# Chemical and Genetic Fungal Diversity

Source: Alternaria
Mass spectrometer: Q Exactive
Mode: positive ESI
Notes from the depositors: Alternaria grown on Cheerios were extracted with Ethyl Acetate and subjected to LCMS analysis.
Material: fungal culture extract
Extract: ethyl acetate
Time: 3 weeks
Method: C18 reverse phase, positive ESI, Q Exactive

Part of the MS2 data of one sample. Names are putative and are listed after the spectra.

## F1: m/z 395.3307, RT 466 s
TALL (> 33 %):
69.0700 [C5H9+]
MEDIUM (8–33 %):
57.0702 [C4H9+], 83.0856 [C6H11+], 125.1326 [C9H17+], 211.1482 [C16H19+], 251.1795 [C19H23+], 253.1951 [C19H25+], 311.2372 [C22H31O+ (loss of C6H12)], 377.3203 [C28H41+ (loss of H2O)], 395.3307 [C28H43O+ precursor]
SHORT (≤ 8 %):
81.0700 [C6H9+], 95.0856 [C7H11+], 109.1013 [C8H13+], 199.1482 [C15H19+], 213.1638 [C16H21+], 269.1904 [C19H25O+], 293.2266 [C22H29+], 307.2420 [C23H31+ (loss of C5H12O)]
## F2: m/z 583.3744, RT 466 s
TALL (> 33 %):
583.3751 [C29H56N2NaO6S+ precursor]
MEDIUM (8–33 %):
343.1297 [C13H24N2NaO5S+]
SHORT (≤ 8 %):
95.0856 [C7H11+], 151.0728 [C7H12NaO2+], 152.1070 [C9H14NO+], 166.1228 [C10H16NO+], 180.1383 [C11H18NO+], 198.1125 [C10H16NO3+], 198.1490 [C11H20NO2+], 213.0669, 267.1313 [C11H20N2NaO4+], 301.1193, 325.1189 [C13H22N2NaO4S+], 453.3123 [C23H46N2NaO3S+], 481.3059 [C24H46N2NaO4S+], 509.3038 [C25H46N2NaO5S+ (loss of C4H10O)], 564.5065, 565.3633 [C29H54N2NaO5S+ (loss of H2O)]
## F3: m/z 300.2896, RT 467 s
TALL (> 33 %):
62.0603 [C2H8NO+]
MEDIUM (8–33 %):
258.2701, 283.2630 [C18H35O2+ (loss of NH3)], 300.2898 [C18H38NO2+ precursor]
SHORT (≤ 8 %):
57.0702 [C4H9+], 71.0856 [C5H11+], 95.0856 [C7H11+], 257.2671, 259.0603, 282.2792 [C18H36NO+ (loss of H2O)]
## F4: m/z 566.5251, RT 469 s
TALL (> 33 %):
170.1540 [C10H20NO+], 566.5254 [C34H68N3O3+ precursor]
MEDIUM (8–33 %):
184.1697 [C11H22NO+]
SHORT (≤ 8 %):
113.0962 [C7H13O+], 171.1575, 380.3524 [C24H46NO2+]
## F5: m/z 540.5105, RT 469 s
TALL (> 33 %):
156.1384 [C9H18NO+], 170.1539 [C10H20NO+], 540.5099 [C32H66N3O3+ precursor]
SHORT (≤ 8 %):
59.0494 [C3H7O+], 157.1419, 340.3209 [C21H42NO2+], 354.3361 [C22H44NO2+], 368.3519 [C23H46NO2+], 523.4850 [C32H63N2O3+ (loss of NH3)]
## F6: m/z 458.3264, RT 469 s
TALL (> 33 %):
69.0700 [C5H9+], 153.0910 [C9H13O2+], 219.1017 [C13H15O3+]
MEDIUM (8–33 %):
57.0702 [C4H9+], 81.0699 [C6H9+], 83.0856 [C6H11+], 93.0700 [C7H9+], 95.0856 [C7H11+], 107.0856 [C8H11+], 109.1012 [C8H13+], 121.1013, 123.1169 [C9H15+], 125.1326 [C9H17+], 135.0806 [C9H11O+], 147.1169 [C11H15+], 315.2319 [C21H31O2+], 423.2893 [C28H39O3+ (loss of H2O + NH3)], 441.2994 [C28H41O4+ (loss of NH3)]
## F7: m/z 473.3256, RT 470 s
TALL (> 33 %):
157.1012 [C12H13+], 253.1951 [C19H25+], 313.2162 [C21H29O2+]
MEDIUM (8–33 %):
85.0648 [C5H9O+], 95.0856 [C7H11+], 107.0856 [C8H11+], 109.1012 [C8H13+], 113.0598 [C6H9O2+], 121.1012, 133.1012 [C10H13+], 147.1169 [C11H15+], 149.1325 [C11H17+], 161.1326 [C12H17+], 254.1986, 271.2058 [C19H27O+], 395.2941 [C27H39O2+ (loss of C2H6O3)], 455.3154 [C29H43O4+ (loss of H2O)], 473.3194
## F8: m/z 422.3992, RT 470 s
TALL (> 33 %):
340.3208 [C21H42NO2+ (loss of C6H10)]
MEDIUM (8–33 %):
102.0914 [C5H12NO+], 283.2632 [C18H35O2+], 341.3241, 422.3991 [C27H52NO2+ precursor]
SHORT (≤ 8 %):
84.0808 [C5H10N+]
## F9: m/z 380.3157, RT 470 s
TALL (> 33 %):
72.0808 [C4H10N+], 118.0863 [C5H12NO2+]
MEDIUM (8–33 %):
69.0700 [C5H9+], 81.0699 [C6H9+]
SHORT (≤ 8 %):
55.0546 [C4H7+], 67.0544 [C5H7+], 83.0855 [C6H11+], 95.0856 [C7H11+], 109.1012 [C8H13+], 334.3104 [C22H40NO+ (loss of CH2O2)], 380.3131 [C23H42NO3+ precursor]
## F10: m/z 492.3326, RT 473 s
TALL (> 33 %):
173.1326 [C13H17+], 327.2319 [C22H31O2+]
MEDIUM (8–33 %):
87.0441 [C4H7O2+], 185.1325 [C14H17+], 255.2108 [C19H27+]
SHORT (≤ 8 %):
81.0700 [C6H9+], 95.0856 [C7H11+], 174.1360, 328.2351, 451.2810
## F11: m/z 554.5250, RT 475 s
TALL (> 33 %):
184.1696 [C11H22NO+], 554.5245 [C33H68N3O3+ precursor]
MEDIUM (8–33 %):
170.1539 [C10H20NO+], 340.3207 [C21H42NO2+]
SHORT (≤ 8 %):
127.1118 [C8H15O+], 185.1731, 283.2631 [C18H35O2+], 354.3364 [C22H44NO2+]
## F12: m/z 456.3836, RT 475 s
TALL (> 33 %):
81.0699 [C6H9+], 95.0856 [C7H11+], 307.2631 [C20H35O2+], 456.3835 [C30H50NO2+ precursor]
MEDIUM (8–33 %):
55.0546 [C4H7+], 67.0544 [C5H7+], 69.0700 [C5H9+], 83.0855 [C6H11+], 109.1012 [C8H13+], 308.2664
SHORT (≤ 8 %):
79.0543 [C6H7+], 93.0700 [C7H9+], 97.1013 [C7H13+], 107.0856 [C8H11+], 121.1013, 123.1168 [C9H15+], 135.1169 [C10H15+]
## F13: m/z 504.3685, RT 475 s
TALL (> 33 %):
315.2318 [C21H31O2+]
MEDIUM (8–33 %):
69.0700 [C5H9+], 149.1325 [C11H17+], 191.1068 [C12H15O2+], 316.2352, 333.2425 [C21H33O3+]
SHORT (≤ 8 %):
83.0855 [C6H11+], 95.0856 [C7H11+], 125.1326 [C9H17+], 219.2108 [C16H27+], 245.1537 [C16H21O2+]
## F14: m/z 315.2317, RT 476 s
TALL (> 33 %):
69.0700 [C5H9+], 315.2318 [C21H31O2+ precursor]
MEDIUM (8–33 %):
57.0702 [C4H9+], 83.0856 [C6H11+], 93.0699 [C7H9+], 95.0856 [C7H11+], 107.0856 [C8H11+], 121.1012, 149.1325 [C11H17+]
SHORT (≤ 8 %):
55.0546 [C4H7+], 81.0699 [C6H9+], 109.1012 [C8H13+], 135.1169 [C10H15+], 145.1011 [C11H13+], 147.1168 [C11H15+], 173.0963 [C12H13O+], 191.1066 [C12H15O2+], 199.1484 [C15H19+]
## F15: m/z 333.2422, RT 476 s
TALL (> 33 %):
69.0700 [C5H9+], 83.0855 [C6H11+], 149.1325 [C11H17+], 191.1067 [C12H15O2+], 315.2317 [C21H31O2+ (loss of H2O)]
MEDIUM (8–33 %):
57.0702 [C4H9+], 81.0699 [C6H9+], 93.0699 [C7H9+], 95.0856 [C7H11+], 107.0855 [C8H11+], 121.1012, 125.1325 [C9H17+], 135.1168 [C10H15+], 147.1169 [C11H15+], 163.1481 [C12H19+], 219.2109 [C16H27+], 245.1535 [C16H21O2+ (loss of C5H12O)], 293.0583
## F16: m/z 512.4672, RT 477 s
TALL (> 33 %):
311.2943 [C20H39O2+], 368.3520 [C23H46NO2+], 512.4670 [C31H62NO4+ precursor]
MEDIUM (8–33 %):
62.0603 [C2H8NO+], 73.0285 [C3H5O2+], 102.0914 [C5H12NO+], 123.1168 [C9H15+], 369.3553
SHORT (≤ 8 %):
59.0494 [C3H7O+], 81.0699 [C6H9+], 84.0808 [C5H10N+], 85.0648 [C5H9O+], 103.0754 [C5H11O2+], 129.0910 [C7H13O2+], 312.2978, 328.3207 [C20H42NO2+]
## F17: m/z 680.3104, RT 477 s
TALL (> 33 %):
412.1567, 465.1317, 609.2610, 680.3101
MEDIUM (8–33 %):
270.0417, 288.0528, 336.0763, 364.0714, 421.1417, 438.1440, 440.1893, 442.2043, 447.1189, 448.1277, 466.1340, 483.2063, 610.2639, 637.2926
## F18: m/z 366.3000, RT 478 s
TALL (> 33 %):
306.2790 [C20H36NO+ (loss of C2H4O2)]
MEDIUM (8–33 %):
62.0603 [C2H8NO+], 104.0706 [C4H10NO2+], 307.2827
SHORT (≤ 8 %):
86.0600 [C4H8NO+], 87.0441 [C4H7O2+], 324.2895 [C20H38NO2+ (loss of C2H2O)]
## F19: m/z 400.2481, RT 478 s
TALL (> 33 %):
196.0969 [C10H14NO3+], 201.1637 [C15H21+], 400.2472 [C24H34NO4+ precursor]
MEDIUM (8–33 %):
81.0699 [C6H9+], 84.0444 [C4H6NO+], 93.0699 [C7H9+], 95.0855 [C7H11+], 105.0699 [C8H9+], 107.0855 [C8H11+], 109.1012 [C8H13+], 119.0855 [C9H11+], 121.1012, 145.1012 [C11H13+], 159.1167 [C12H15+], 178.0862 [C10H12NO2+], 188.0554, 202.1671, 382.2363
## F20: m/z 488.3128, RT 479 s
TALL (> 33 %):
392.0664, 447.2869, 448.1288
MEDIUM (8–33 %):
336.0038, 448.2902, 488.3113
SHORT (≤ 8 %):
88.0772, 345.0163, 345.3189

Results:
F1 (395.3307): The ion is C28H43O+. Likely class: Steroids and steroid derivatives.
F2 (583.3744): C29H56N2NaO6S+; most likely C29H56N2O6S as [M+Na]+. No structure assigned.
Chance of each structure for C29H56N2O6S [M+Na]+: 22% CCCCCCCCCCCCCCCC(O)CC(=O)SCCNC(=O)CCNC(=O)C(O)C(C)(C)CO (in silico); 78% other
F3 (300.2896): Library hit: Palmitoylethanolamide; C18H37NO2; [M+H]+; CCCCCCCCCCCCCCCC(=O)NCCO. Chain, branch and double-bond positions are not determined.
F4 (566.5251): C34H68N3O3+; most likely C34H67N3O3 as [M+H]+. No structure assigned. Likely class: Fatty Acyls.
F5 (540.5105): Formula C32H65N3O3 ([M+H]+), rings plus double bonds: 2. No structure assigned.
F6 (458.3264): The ion is C28H44NO4+.
F7 (473.3256): The ion is C29H45O5+.
F8 (422.3992): The ion is C27H52NO2+.
F9 (380.3157): C23H42NO3+; most likely C23H41NO3 as [M+H]+. No structure assigned.
F10 (492.3326): C28H46NO6+; most likely C28H42O6 as [M+NH4]+. No structure assigned. Likely class: Prenol lipids.
Chance of each structure for C28H42O6 [M+NH4]+: 21% CC(=O)OCCOCCOCCOC(=O)C1(C)CCCC2(C)c3ccc(C(C)C)cc3CCC12 (in silico); 79% other
F11 (554.5250): Tentative composition C33H68N3O3+. Another ion of the same compound would help confirm this.
F12 (456.3836): Tentative composition C30H50NO2+.
F13 (504.3685): The ion is C30H50NO5+.
F14 (315.2317): The ion is C21H31O2+.
F15 (333.2422): The ion is C21H33O3+.
F16 (512.4672): The ion is C31H62NO4+.
F17 (680.3104): Not annotated.
F18 (366.3000): C22H40NO3+; most likely C22H39NO3 as [M+H]+. No structure assigned. Likely class: Fatty Acyls.
Chance of each structure for C22H39NO3 [M+H]+: 22% CCCCCC=CCC=CCCCCCCCC(=O)NCCOC(C)=O (in silico); 78% other
F19 (400.2481): Level 3: C24H33NO4 | [M+H]+ | Altersetin or isomer | OC1=NC(C(C)O)C(=O)C1=C(O)C1(C)C(C=CC=CC)C=CC2CC(C)CCC21 The spectrum does not separate it from CC=CC=CC1C=CC2CC(C)CCC2C1(C)C(=O)c1c(O)[nH]c(C(C)O)c1O.
F20 (488.3128): Unassigned.
